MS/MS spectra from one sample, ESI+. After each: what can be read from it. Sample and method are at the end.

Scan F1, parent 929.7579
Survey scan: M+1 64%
INTENSE [above 25% of base peak]: 929.7587 [precursor]. FAINT [below 5%]: 95.0854 [C7H11+]; 133.0860; 262.2524; 577.5231; 599.5028; 603.5398; 625.5182; 647.5022; 651.5362 [C43H71O4+]; 673.5175 [C43H70NaO4+].
Result: Ion C59H102NaO6+, likely [M+Na]+ of C59H102O6; structure open. Likely class: Glycerolipids. Confidence 0.97. RT = 737 s Energy setting: 35.

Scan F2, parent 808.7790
INTENSE [above 25% of base peak]: 509.4942 [C33H65O3+]; 535.5101 [C35H67O3+]; 537.5258 [C35H69O3+]; 549.4893; 563.5410 [C37H71O3+]. MODERATE [5-25%]: 97.1011 [C7H13+]; 111.1169 [C8H15+]; 216.9227; 398.0016; 438.0814; 511.4631; 523.4727 [C33H63O4+]; 591.5692 [C39H75O3+]. FAINT [below 5%]: 95.0855 [C7H11+]; 109.1014; 119.1389; 123.1169 [C9H15+]; 177.0091; 194.2128; 228.1064; 235.1968; 426.4411.
Result: Ion C51H102NO5+, likely [M+NH4]+ of C51H98O5; structure open. Likely class: Glycerolipids. Confidence 0.96. RT = 788 s Energy setting: 35.

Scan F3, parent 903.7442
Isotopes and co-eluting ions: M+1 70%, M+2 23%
INTENSE [above 25% of base peak]: 903.7424 [precursor]. FAINT [below 5%]: 95.0856 [C7H11+]; 109.1013 [C8H13+]; 170.0155; 507.6957; 564.9561; 588.4031; 599.5049 [C39H67O4+]; 601.5197; 603.5334; 621.4860; 623.5020; 625.5178.
Result: Ion C57H100NaO6+, likely [M+Na]+ of C57H100O6; structure open. Likely class: Glycerolipids. Confidence 0.94. RT = 727 s Energy setting: 35.

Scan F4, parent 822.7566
INTENSE [above 25% of base peak]: 89.0597; 133.0860; 177.1124; 523.4724 [C33H63O4+]; 549.4881 [C35H65O4+]; 551.5039 [C35H67O4+]; 577.5189 [C37H69O4+]. MODERATE [5-25%]: 90.9768; 95.0855 [C7H11+]; 97.1011 [C7H13+]; 109.1013 [C8H13+]; 117.0909 [C6H13O2+]; 134.0890; 177.8545; 185.1242; 221.1395; 288.9221; 305.1007; 318.1528; 459.2980; 541.4584; 569.4410; 737.4745. FAINT [below 5%]: 90.0631.
Result: Ion formula probably C51H100NO6+. RT = 811 s Energy setting: 35.

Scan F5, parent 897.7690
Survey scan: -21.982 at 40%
INTENSE [above 25% of base peak]: 599.5046 [C39H67O4+]; 600.5078. MODERATE [5-25%]: 95.0854 [C7H11+]; 109.1011 [C8H13+]; 263.2371 [C18H31O+]; 880.7486. FAINT [below 5%]: 93.0698 [C7H9+]; 107.0854; 123.1168; 602.5229; 641.5118 [C41H69O5+].
Result: Formula only (level 4): ion C56H101N2O6+; adduct uncertain. RT = 696 s Energy setting: 35.

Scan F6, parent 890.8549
INTENSE [above 25% of base peak]: 591.5728 [C39H75O3+]; 617.5159. MODERATE [5-25%]: 95.0855 [C7H11+]; 121.1016 [C9H13+]; 150.8591; 183.1684; 226.9520; 227.2430; 265.8646; 425.3100; 474.8717; 563.5405 [C37H71O3+]; 573.4901; 575.5012; 577.5196 [C37H69O4+]; 591.4963; 591.5141; 603.5374; 635.2422; 769.9820. FAINT [below 5%]: 94.0471; 108.9585.
Result: Ion C57H112NO5+, likely [M+NH4]+ of C57H108O5; structure open. Likely class: Glycerolipids. Confidence 1.00. RT = 849 s Energy setting: 35.

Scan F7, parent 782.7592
INTENSE [above 25% of base peak]: 509.4942 [C33H65O3+]; 523.4741; 537.5258 [C35H69O3+]; 565.5571 [C37H73O3+]. MODERATE [5-25%]: 85.1013 [C6H13+]; 87.0728; 89.0595; 108.0767; 126.8729; 128.9662; 150.9138; 152.1386; 171.8993; 204.7848; 246.8299; 312.0524; 390.8979; 487.0245; 495.4405; 509.4592.
Result: Ion formula probably C49H100NO5+. RT = 791 s Energy setting: 35.

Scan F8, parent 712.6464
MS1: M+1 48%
INTENSE [above 25% of base peak]: 439.3794 [C27H51O4+]; 467.4106 [C29H55O4+]; 495.4419 [C31H59O4+]. MODERATE [5-25%]: 81.0702 [C6H9+]; 83.0859 [C6H11+]; 85.1015 [C6H13+]; 89.0600; 95.0859 [C7H11+]; 109.1015 [C8H13+]; 133.0865; 183.1752 [C12H23O+]; 523.4728 [C33H63O4+]; 551.5027 [C35H67O4+]. FAINT [below 5%]: 97.1015 [C7H13+]; 123.1173 [C9H15+]; 211.2064.
Result: Lipid: TG 40:0 (C43H82O6, [M+NH4]+). Sum composition; the individual chains are not resolved. RT = 659 s Energy setting: 35.

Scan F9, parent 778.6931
INTENSE [above 25% of base peak]: 89.0597; 479.4112 [C30H55O4+]; 493.4269 [C31H57O4+]; 505.4266 [C32H57O4+]; 507.4423 [C32H59O4+]; 519.4420 [C33H59O4+]; 533.4578 [C34H61O4+]; 535.4734 [C34H63O4+]; 561.4890 [C36H65O4+]. MODERATE [5-25%]: 85.1012 [C6H13+]; 93.0699 [C7H9+]; 95.0855 [C7H11+]; 97.1012 [C7H13+]; 109.1012 [C8H13+]; 121.1012 [C9H13+]; 123.1170 [C9H15+]; 133.0860; 135.1169 [C10H15+]; 149.1328 [C11H17+]; 177.1124; 481.4265 [C30H57O4+]; 491.4125; 521.4575 [C33H61O4+]; 547.4730 [C35H63O4+]; 549.4895 [C35H65O4+]; 563.5044 [C36H67O4+]; 575.5045 [C37H67O4+]; 603.5370 [C39H71O4+].
Result: Ion C48H92NO6+, likely [M+NH4]+ of C48H88O6; structure open. Likely class: Glycerolipids. Confidence 0.99. RT = 675 s Energy setting: 35.

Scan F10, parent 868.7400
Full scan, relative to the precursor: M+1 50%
INTENSE [above 25% of base peak]: 571.4735 [C37H63O4+]; 573.4890 [C37H65O4+]; 597.4891 [C39H65O4+]. MODERATE [5-25%]: 93.0699 [C7H9+]; 95.0855 [C7H11+]; 107.0856 [C8H11+]; 109.1012 [C8H13+]; 121.1013 [C9H13+]; 123.1169 [C9H15+]; 135.1170 [C10H15+]; 149.1326 [C11H17+]; 261.2219 [C18H29O+]; 263.2374 [C18H31O+]; 551.5040 [C35H67O4+]; 577.5195 [C37H69O4+]; 599.5052 [C39H67O4+]; 851.7125 [C55H95O6+ loss of NH3]. FAINT [below 5%]: 91.0542 [C7H7+]; 97.1012 [C7H13+]; 105.0700 [C8H9+]; 119.0856; 133.1013; 161.1326; 163.1484; 237.2217 [C16H29O+]; 243.2113; 317.2483 [C21H33O2+]; 337.2747.
Result: Level 3: TG 52:6 | C55H94O6 | [M+NH4]+. Only the total of carbons and double bonds is known. RT = 673 s Energy setting: 35.

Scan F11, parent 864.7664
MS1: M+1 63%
INTENSE [above 25% of base peak]: 547.4731 [C35H63O4+]; 549.4886 [C35H65O4+]; 565.4837 [C35H65O5+]; 573.4885; 577.5199 [C37H69O4+]; 591.4993 [C37H67O5+]. MODERATE [5-25%]: 93.0697 [C7H9+]; 95.0853 [C7H11+]; 97.1010 [C7H13+]; 109.1010 [C8H13+]; 121.1010 [C9H13+]; 123.1166 [C9H15+]; 135.1167 [C10H15+]; 263.2373 [C18H31O+]; 311.2584 [C19H35O3+]; 313.2737 [C19H37O3+]; 339.2899 [C21H39O3+]; 449.3636 [C28H49O4+]; 451.3795 [C28H51O4+]; 465.3585 [C28H49O5+]; 467.3744 [C28H51O5+]; 477.3951 [C30H53O4+]; 493.3897 [C30H53O5+]; 551.5051 [C35H67O4+]; 575.5042 [C37H67O4+]; 593.5146 [C37H69O5+]; 601.5202; 619.5311 [C39H71O5+].
Result: Ion C53H102NO7+, likely [M+NH4]+ of C53H98O7; structure open. Confidence 0.91. RT = 663 s Energy setting: 35.

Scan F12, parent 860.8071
INTENSE [above 25% of base peak]: 133.0860; 177.1123; 561.5254 [C37H69O3+]; 563.5401 [C37H71O3+]; 575.5027 [C37H67O4+]; 587.5403 [C39H71O3+]; 589.5560 [C39H73O3+]; 843.6385. MODERATE [5-25%]: 95.0855 [C7H11+]; 97.1012 [C7H13+]; 109.1014 [C8H13+]; 111.1170 [C8H15+]; 117.0911 [C6H13O2+]; 131.0705 [C6H11O3+]; 177.1630 [C13H21+]; 221.1386; 283.1775; 297.3160 [C20H41O+]; 307.3005 [C21H39O+]; 309.1903; 312.0951; 341.3427 [C22H45O2+]; 385.3681 [C24H49O3+]; 516.1801; 576.7026; 591.3593; 601.5203.
Result: Ion formula probably C55H106NO5+. RT = 790 s Energy setting: 35.

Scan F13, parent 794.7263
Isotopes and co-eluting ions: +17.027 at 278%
INTENSE [above 25% of base peak]: 495.4427 [C31H59O4+]; 521.4565 [C33H61O4+]; 523.4733 [C33H63O4+]; 549.4891 [C35H65O4+]; 577.5189 [C37H69O4+]. MODERATE [5-25%]: 89.0597; 95.0856 [C7H11+]; 96.9516; 99.8705; 104.8598; 106.0859 [C4H12NO2+]; 109.1015 [C8H13+]; 111.1172 [C8H15+]; 115.0084; 138.8665; 184.0618; 189.8055; 212.0175; 212.8586; 300.7214; 522.4063; 652.0879.
Result: [M+NH4]+ of TG 46:1, C49H92O6 (rule-based lipid annotation). Sum composition; the individual chains are not resolved. RT = 753 s Energy setting: 35.

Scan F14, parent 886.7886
INTENSE [above 25% of base peak]: 226.9514; 264.2689 [C18H34N+]; 587.5048 [C38H67O4+]; 589.5195 [C38H69O4+]; 601.5197 [C39H69O4+]. MODERATE [5-25%]: 95.0854 [C7H11+]; 102.0228; 109.1055; 110.8886; 401.0754; 432.8526; 794.7910 [C55H102O2+•].
Result: Ion formula C56H104NO6+; adduct and structure open. Likely class: Glycerolipids. Confidence 0.99. RT = 761 s Energy setting: 35.

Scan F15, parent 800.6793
INTENSE [above 25% of base peak]: 89.0596; 133.0859; 161.1325 [C12H17+]; 527.4103 [C34H55O4+]; 577.5201 [C37H69O4+]. MODERATE [5-25%]: 87.0439 [C4H7O2+]; 117.0909 [C6H13O2+]; 119.0857 [C9H11+]; 177.1122; 221.1382; 501.3954 [C32H53O4+]. FAINT [below 5%]: 95.0855; 97.1012; 109.1011 [C8H13+]; 199.1258; 357.3365; 577.5726.
Result: Ion formula probably C50H90NO6+. RT = 663 s Energy setting: 35.

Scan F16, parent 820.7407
INTENSE [above 25% of base peak]: 89.0597; 133.0860; 177.1124; 521.4579 [C33H61O4+]; 547.4730 [C35H63O4+]; 549.4885 [C35H65O4+]; 575.5032 [C37H67O4+]. MODERATE [5-25%]: 89.0054; 89.0620; 90.9766; 95.0855 [C7H11+]; 109.0606; 172.1707; 199.0145; 216.9235; 221.1383; 226.9524; 298.2860; 603.5403.
Result: Ion C51H98NO6+, likely [M+NH4]+ of C51H94O6; structure open. Likely class: Glycerolipids. Confidence 0.97. RT = 811 s Energy setting: 35.

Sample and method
Species: Homo sapiens
Acquired on: Obitrap ID-X Tribrid
Decomposition stage: Fresh
Method: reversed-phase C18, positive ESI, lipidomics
Clinical group: deceased body donor
Time: 2-10 days (fresh, pre-placement)
Material: tibial bone
Dataset: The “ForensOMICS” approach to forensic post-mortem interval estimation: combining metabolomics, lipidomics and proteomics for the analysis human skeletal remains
